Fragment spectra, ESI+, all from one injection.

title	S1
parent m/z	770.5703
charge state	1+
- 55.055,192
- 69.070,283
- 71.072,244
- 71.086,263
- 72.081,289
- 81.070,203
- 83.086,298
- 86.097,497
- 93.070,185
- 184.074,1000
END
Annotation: Composition C43H81NO8P+; not identified further. Class: Glycerophospholipids. (p = 0.91). tR 1547 s.
Annotated peaks: m/z 55.055 C4H7+ | m/z 69.070 C5H9+ | m/z 71.086 C5H11+ | m/z 72.081 C4H10N+ | m/z 81.070 C6H9+ | m/z 83.086 C6H11+ | m/z 86.097 C5H12N+ | m/z 93.070 C7H9+ | m/z 184.074 C5H15NO4P+

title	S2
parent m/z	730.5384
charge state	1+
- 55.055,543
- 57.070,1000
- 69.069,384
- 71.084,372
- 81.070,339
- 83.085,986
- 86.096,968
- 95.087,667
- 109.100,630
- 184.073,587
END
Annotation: PC 32:2, C40H76NO8P, [M+H]+; phosphatidylcholine by its class-specific fragments. Sum composition; the individual chains are not resolved. tR 1548 s.
Annotated peaks: m/z 55.055 C4H7+ | m/z 57.070 C4H9+ | m/z 81.070 C6H9+ | m/z 83.085 C6H11+ | m/z 86.096 C5H12N+ | m/z 184.073 C5H15NO4P+

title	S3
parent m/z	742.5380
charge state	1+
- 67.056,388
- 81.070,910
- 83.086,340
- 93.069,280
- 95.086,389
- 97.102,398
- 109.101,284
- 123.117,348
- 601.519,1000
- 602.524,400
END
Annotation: Composition C41H77NO8P+; not identified further. Class: Glycerophospholipids. (p = 0.97). tR 1548 s.
Annotated peaks: m/z 81.070 C6H9+ | m/z 83.086 C6H11+ | m/z 93.069 C7H9+ | m/z 95.086 C7H11+ | m/z 97.102 C7H13+ | m/z 109.101 C8H13+ | m/z 123.117 C9H15+ | m/z 601.519 C39H69O4+

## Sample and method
Organism: Tolypocladium inflatum
Instrument: 6545 Q-TOF LC/MS
Preparation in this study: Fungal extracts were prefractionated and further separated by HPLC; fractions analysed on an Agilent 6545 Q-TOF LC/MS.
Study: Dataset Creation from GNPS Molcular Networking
Tags: fungi, peptaibols, peptaibiotics, tolypocladamide
